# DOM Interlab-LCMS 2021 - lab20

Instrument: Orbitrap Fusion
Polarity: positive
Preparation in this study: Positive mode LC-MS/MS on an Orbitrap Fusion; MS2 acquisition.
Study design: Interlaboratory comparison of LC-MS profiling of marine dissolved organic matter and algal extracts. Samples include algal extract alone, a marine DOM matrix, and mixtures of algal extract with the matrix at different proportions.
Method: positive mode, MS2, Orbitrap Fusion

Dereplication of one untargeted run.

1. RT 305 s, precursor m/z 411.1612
411.158|100[C20H27O9+ precursor] 393.150|35[C20H25O8+] 379.135|31[C19H23O8+] 361.123|37[C19H21O7+] 333.129|43[C18H21O6+] 319.112|27 315.118|31[C18H19O5+] 301.103|31[C17H17O5+]
287.124|31[C17H19O4+] 273.109|39[C16H17O4+]
Likely formula C20H26O9 ([M+H]+, ion C20H27O9+). (p = 0.96)

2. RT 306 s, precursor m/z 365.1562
365.154|100[C19H25O7+ precursor] 347.144|37[C19H23O6+] 315.118|25[C18H19O5+] 305.133|25 287.124|40[C17H19O4+] 273.108|25[C16H17O4+] 259.130|27[C16H19O3+] 245.114|31[C15H17O3+]
241.119|24[C16H17O2+] 227.104|27[C15H15O2+]
The ion is C19H25O7+. (p = 1.00)

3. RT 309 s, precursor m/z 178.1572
178.157|100[C12H20N+ precursor] 176.141|8 163.097|1 162.126|13[C11H16N+] 137.077|2 136.110|2[C9H14N+] 136.074|1 134.095|2[C9H12N+]
133.100|16[C10H13+] 120.079|3[C8H10N+]
Likely formula C12H19N ([M+H]+, ion C12H20N+). Likely class: Benzene and substituted derivatives. (p = 0.98).
Candidates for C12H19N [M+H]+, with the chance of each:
  0.31 2,6-Diisopropylaniline, CC(C)c1cccc(C(C)C)c1N
  0.69 other

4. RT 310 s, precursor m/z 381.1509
381.148|100[C19H25O8+ precursor] 363.139|31[C19H23O7+] 349.125|29[C18H21O7+] 331.114|29[C18H19O6+] 321.128|25 303.119|41[C17H19O5+] 289.103|25[C16H17O5+] 285.109|26[C17H17O4+]
257.114|26[C16H17O3+] 243.099|32[C15H15O3+]
The ion is C19H25O8+. (p = 1.00)

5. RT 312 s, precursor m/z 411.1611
411.159|100[C20H27O9+ precursor] 393.150|39[C20H25O8+] 379.136|41 365.182|33 361.124|47[C19H21O7+] 333.129|54[C18H21O6+] 319.113|30[C17H19O6+] 315.119|37[C18H19O5+]
301.104|34[C17H17O5+] 273.109|39[C16H17O4+]
Likely formula C20H26O9 ([M+H]+, ion C20H27O9+). (p = 0.94)

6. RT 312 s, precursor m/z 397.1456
397.143|100[C19H25O9+ precursor] 379.134|20[C19H23O8+] 365.117|26 347.144|20 347.108|28[C18H19O7+] 319.114|31[C17H19O6+] 305.097|21 287.088|23[C16H15O5+]
273.109|22[C16H17O4+] 259.093|30[C15H15O4+]
Likely formula C19H24O9 ([M+H]+, ion C19H25O9+). (p = 0.96)

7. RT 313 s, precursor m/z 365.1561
365.154|100[C19H25O7+ precursor] 347.144|32[C19H23O6+] 315.118|25[C18H19O5+] 305.133|25 287.124|37[C17H19O4+] 273.108|23[C16H17O4+] 259.130|26[C16H19O3+] 245.114|27[C15H17O3+]
241.119|26[C16H17O2+] 227.104|24[C15H15O2+]
The ion is C19H25O7+. (p = 1.00)

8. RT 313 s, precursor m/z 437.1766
437.174|100[C22H29O9+ precursor] 419.166|27[C22H27O8+] 405.153|22 405.114|18 387.140|27[C21H23O7+] 359.145|28[C20H23O6+] 359.108|17[C19H19O7+] 341.134|21[C20H21O5+]
327.118|18[C19H19O5+] 299.124|17[C18H19O4+]
The ion is C22H29O9+. (p = 0.99)

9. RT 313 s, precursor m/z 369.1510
369.148|100[C18H25O8+ precursor] 351.139|47[C18H23O7+] 337.122|59 319.114|56[C17H19O6+] 291.119|81[C16H19O5+] 277.103|57[C15H17O5+] 273.109|58[C16H17O4+] 259.093|55[C15H15O4+]
245.114|48[C15H17O3+] 231.099|76[C14H15O3+]
Likely formula C18H24O8 ([M+H]+, ion C18H25O8+). (p = 0.94)

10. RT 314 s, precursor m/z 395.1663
395.164|100[C20H27O8+ precursor] 377.155|38[C20H25O7+] 363.137|26 345.129|32[C19H21O6+] 335.143|22 317.134|38[C18H21O5+] 299.124|28[C18H19O4+] 285.109|23[C17H17O4+]
271.130|25[C17H19O3+] 257.114|24[C16H17O3+]
Likely formula C20H26O8 ([M+H]+, ion C20H27O8+). (p = 0.98)

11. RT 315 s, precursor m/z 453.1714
453.168|100[C22H29O10+ precursor] 435.159|26[C22H27O9+] 421.145|25[C21H25O9+] 403.133|27[C21H23O8+] 375.139|30[C20H23O7+] 361.123|16[C19H21O7+] 357.129|22[C20H21O6+] 343.113|23[C19H19O6+]
315.119|18[C18H19O5+] 297.109|16
Likely formula C22H28O10 ([M+H]+, ion C22H29O10+). (p = 0.94)

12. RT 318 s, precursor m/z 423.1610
423.159|100[C21H27O9+ precursor] 405.150|19[C21H25O8+] 391.135|24[C20H23O8+] 373.124|22[C20H21O7+] 345.129|25[C19H21O6+] 331.113|15[C18H19O6+] 327.119|17[C19H19O5+] 317.134|14[C18H21O5+]
299.124|17[C18H19O4+] 285.109|17[C17H17O4+]
The ion is C21H27O9+. (p = 1.00)

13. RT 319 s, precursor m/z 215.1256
215.125|5[C11H19O4+ precursor] 197.115|20[C11H17O3+] 165.089|9[C10H13O2+] 157.084|5[C8H13O3+] 155.105|79[C9H15O2+] 147.079|5[C10H11O+] 137.095|16[C9H13O+] 129.090|100[C7H13O2+]
123.079|10[C8H11O+]
The ion is C11H19O4+. (p = 1.00)

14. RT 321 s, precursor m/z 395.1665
395.163|100[C20H27O8+ precursor] 377.154|44[C20H25O7+] 363.138|36 345.129|46[C19H21O6+] 317.134|52[C18H21O5+] 303.118|33[C17H19O5+] 299.124|33[C18H19O4+] 285.109|32[C17H17O4+]
271.129|29[C17H19O3+] 257.114|35[C16H17O3+]
Likely formula C20H26O8 ([M+H]+, ion C20H27O8+). (p = 0.99)

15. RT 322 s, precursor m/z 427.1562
427.154|100[C20H27O10+ precursor] 395.126|46 377.119|59[C19H21O8+] 349.124|69[C18H21O7+] 335.108|44[C17H19O7+] 331.150|40[C19H23O5+] 331.114|50[C18H19O6+] 317.098|69[C17H17O6+]
303.119|48[C17H19O5+] 289.104|53[C16H17O5+]
Likely formula C20H26O10 ([M+H]+, ion C20H27O10+). (p = 0.96)

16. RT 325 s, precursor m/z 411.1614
411.158|100[C20H27O9+ precursor] 393.150|31[C20H25O8+] 379.133|35[C19H23O8+] 361.124|34[C19H21O7+] 351.139|25[C18H23O7+] 333.129|41[C18H21O6+] 319.113|31[C17H19O6+] 315.119|27[C18H19O5+]
301.104|26[C17H17O5+] 273.109|33[C16H17O4+]
Likely formula C20H26O9 ([M+H]+, ion C20H27O9+). (p = 0.95)

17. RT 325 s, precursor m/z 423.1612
423.158|100[C21H27O9+ precursor] 405.150|21[C21H25O8+] 391.135|22[C20H23O8+] 373.124|19[C20H21O7+] 363.139|16[C19H23O7+] 345.129|25[C19H21O6+] 331.113|16[C18H19O6+] 327.119|14[C19H19O5+]
313.104|15[C18H17O5+] 285.109|19[C17H17O4+]
Likely formula C21H26O9 ([M+H]+, ion C21H27O9+). (p = 0.86)

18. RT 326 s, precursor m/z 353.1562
353.154|100[C18H25O7+ precursor] 335.145|45[C18H23O6+] 321.127|46 303.119|48[C17H19O5+] 293.134|46[C16H21O5+] 275.124|70[C16H19O4+] 261.109|39[C15H17O4+] 243.099|39[C15H15O3+]
233.115|42[C14H17O3+] 215.104|52[C14H15O2+]
The ion is C18H25O7+. (p = 1.00)

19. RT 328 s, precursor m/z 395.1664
395.163|100[C20H27O8+ precursor] 377.155|35[C20H25O7+] 363.137|31 345.129|32[C19H21O6+] 317.135|40[C18H21O5+] 303.118|24 299.124|28[C18H19O4+] 285.108|24[C17H17O4+]
271.130|27[C17H19O3+] 257.114|33[C16H17O3+]
Likely formula C20H26O8 ([M+H]+, ion C20H27O8+). (p = 0.98)

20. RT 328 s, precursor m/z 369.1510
369.148|100[C18H25O8+ precursor] 337.123|29 319.114|30[C17H19O6+] 309.129|27[C16H21O6+] 291.119|42[C16H19O5+] 277.104|30[C15H17O5+] 273.109|25[C16H17O4+] 259.093|30[C15H15O4+]
231.099|37[C14H15O3+] 217.083|24[C13H13O3+]
Likely formula C18H24O8 ([M+H]+, ion C18H25O8+). (p = 0.95)

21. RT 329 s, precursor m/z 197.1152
197.115|37[C11H17O3+ precursor] 179.105|31[C11H15O2+] 165.089|40[C10H13O2+] 161.094|11[C11H13O+] 151.110|11[C10H15O+] 147.079|20[C10H11O+] 137.094|100[C9H13O+] 137.058|23[C8H9O2+]
133.100|19[C10H13+] 123.079|23[C8H11O+]
The ion is C11H17O3+. (p = 0.99)

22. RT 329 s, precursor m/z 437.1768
437.175|100[C22H29O9+ precursor] 419.166|24[C22H27O8+] 405.152|22 387.140|21[C21H23O7+] 359.145|24[C20H23O6+] 345.129|15[C19H21O6+] 341.134|19[C20H21O5+] 327.118|15[C19H19O5+]
313.140|14[C19H21O4+] 299.124|18[C18H19O4+]
Likely formula C22H28O9 ([M+H]+, ion C22H29O9+). (p = 0.90)

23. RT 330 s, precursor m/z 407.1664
407.164|100[C21H27O8+ precursor] 389.155|27[C21H25O7+] 375.140|26[C20H23O7+] 357.129|21[C20H21O6+] 347.144|17 329.134|28[C19H21O5+] 315.117|15 311.124|16[C19H19O4+]
301.140|16[C18H21O4+] 269.114|18[C17H17O3+]
Best ion formula, uncertain: C21H27O8+. (p = 0.88)

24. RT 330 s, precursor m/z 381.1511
381.149|100[C19H25O8+ precursor] 363.139|27[C19H23O7+] 349.123|34[C18H21O7+] 321.129|26[C17H21O6+] 303.119|38[C17H19O5+] 289.103|24[C16H17O5+] 243.099|28[C15H15O3+] 215.104|25[C14H15O2+]
205.120|24[C13H17O2+] 131.069|52[C6H11O3+]
Likely formula C19H24O8 ([M+H]+, ion C19H25O8+). (p = 0.89)

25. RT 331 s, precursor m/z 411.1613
411.158|100[C20H27O9+ precursor] 393.150|30[C20H25O8+] 379.132|35 361.124|37[C19H21O7+] 333.129|45[C18H21O6+] 319.113|30[C17H19O6+] 315.119|30[C18H19O5+] 301.104|38[C17H17O5+]
287.124|27[C17H19O4+] 273.109|36[C16H17O4+]
The ion is C20H27O9+. (p = 1.00)

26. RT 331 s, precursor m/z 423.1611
423.159|100[C21H27O9+ precursor] 405.150|18[C21H25O8+] 391.135|23[C20H23O8+] 373.124|15[C20H21O7+] 363.138|15 345.129|25[C19H21O6+] 331.113|15[C18H19O6+] 313.103|13[C18H17O5+]
299.124|14[C18H19O4+] 285.109|18[C17H17O4+]
The ion is C21H27O9+. (p = 1.00)

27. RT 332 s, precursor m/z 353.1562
353.154|100[C18H25O7+ precursor] 335.145|32[C18H23O6+] 321.127|30 303.119|34[C17H19O5+] 293.134|32[C16H21O5+] 275.124|47[C16H19O4+] 261.109|33[C15H17O4+] 247.130|32[C15H19O3+]
233.114|33[C14H17O3+] 215.104|38[C14H15O2+]
Likely formula C18H24O7 ([M+H]+, ion C18H25O7+). (p = 0.94)

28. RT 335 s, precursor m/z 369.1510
369.148|100[C18H25O8+ precursor] 337.124|53[C17H21O7+] 319.114|56[C17H19O6+] 309.129|40[C16H21O6+] 291.119|76[C16H19O5+] 277.103|55[C15H17O5+] 259.093|49[C15H15O4+] 245.114|43[C15H17O3+]
231.099|60[C14H15O3+] 203.104|40[C13H15O2+]
Likely formula C18H24O8 ([M+H]+, ion C18H25O8+). (p = 0.94)

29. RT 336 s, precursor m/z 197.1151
197.115|26[C11H17O3+ precursor] 179.105|6[C11H15O2+] 165.089|70[C10H13O2+] 147.079|8[C10H11O+] 137.095|17[C9H13O+] 123.079|100[C8H11O+]
The ion is C11H17O3+. (p = 1.00)

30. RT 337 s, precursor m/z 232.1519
215.125|13[C11H19O4+] 201.110|9[C10H17O4+] 197.115|50[C11H17O3+] 183.099|13[C10H15O3+] 172.095|14[C8H14NO3+] 169.120|28[C10H17O2+] 165.089|100[C10H13O2+] 155.105|7[C9H15O2+]
137.095|50[C9H13O+] 123.079|14[C8H11O+]
The ion is C11H22NO4+. (p = 1.00)

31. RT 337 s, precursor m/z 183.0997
183.099|40[C10H15O3+ precursor] 165.089|37[C10H13O2+] 155.105|100[C9H15O2+] 151.074|8[C9H11O2+] 147.079|8[C10H11O+] 137.094|96[C9H13O+] 123.079|51[C8H11O+]
The ion is C10H15O3+. (p = 1.00)

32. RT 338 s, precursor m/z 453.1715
453.169|100[C22H29O10+ precursor] 435.161|20[C22H27O9+] 421.145|28[C21H25O9+] 403.135|28[C21H23O8+] 375.140|28[C20H23O7+] 361.123|18[C19H21O7+] 357.129|20[C20H21O6+] 343.114|20[C19H19O6+]
329.134|16[C19H21O5+] 315.119|19[C18H19O5+]
Likely formula C22H28O10 ([M+H]+, ion C22H29O10+). (p = 0.85)

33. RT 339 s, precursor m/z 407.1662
407.163|100[C21H27O8+ precursor] 389.155|18[C21H25O7+] 375.140|23[C20H23O7+] 357.129|18[C20H21O6+] 347.144|17[C19H23O6+] 329.134|25[C19H21O5+] 315.118|14 301.140|14[C18H21O4+]
283.129|14[C18H19O3+] 269.114|15[C17H17O3+]
Best ion formula, uncertain: C21H27O8+. (p = 0.88)

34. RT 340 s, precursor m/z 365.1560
365.154|100[C19H25O7+ precursor] 347.145|29[C19H23O6+] 333.127|24 315.119|22[C18H19O5+] 305.134|29[C17H21O5+] 287.124|37[C17H19O4+] 273.109|25[C16H17O4+] 259.130|23[C16H19O3+]
245.114|25[C15H17O3+] 227.104|26[C15H15O2+]
The ion is C19H25O7+. (p = 1.00)

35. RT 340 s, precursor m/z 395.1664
395.164|100[C20H27O8+ precursor] 377.156|35[C20H25O7+] 363.138|36 345.129|34[C19H21O6+] 335.144|27[C18H23O6+] 317.135|42[C18H21O5+] 299.124|28[C18H19O4+] 285.109|28[C17H17O4+]
271.130|29[C17H19O3+] 257.114|35[C16H17O3+]
Likely formula C20H26O8 ([M+H]+, ion C20H27O8+). (p = 0.99)

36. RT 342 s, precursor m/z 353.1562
353.154|100[C18H25O7+ precursor] 335.145|31[C18H23O6+] 321.128|32 303.119|30[C17H19O5+] 293.133|29 275.125|44[C16H19O4+] 261.109|33[C15H17O4+] 243.099|29[C15H15O3+]
233.115|32[C14H17O3+] 215.104|32[C14H15O2+]
Likely formula C18H24O7 ([M+H]+, ion C18H25O7+). (p = 0.95)

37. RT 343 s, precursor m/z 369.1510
369.148|100[C18H25O8+ precursor] 337.123|59[C17H21O7+] 319.114|52[C17H19O6+] 309.129|46[C16H21O6+] 291.119|83[C16H19O5+] 277.104|68[C15H17O5+] 259.093|69[C15H15O4+] 245.114|49[C15H17O3+]
231.099|70[C14H15O3+] 217.083|48[C13H13O3+]
Likely formula C18H24O8 ([M+H]+, ion C18H25O8+). (p = 0.94)

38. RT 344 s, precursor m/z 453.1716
453.169|100[C22H29O10+ precursor] 435.160|18[C22H27O9+] 421.146|27[C21H25O9+] 403.135|23[C21H23O8+] 375.140|25[C20H23O7+] 361.123|15[C19H21O7+] 357.129|15[C20H21O6+] 343.114|18[C19H19O6+]
329.135|14[C19H21O5+] 315.119|18[C18H19O5+]
Likely formula C22H28O10 ([M+H]+, ion C22H29O10+). (p = 0.85)
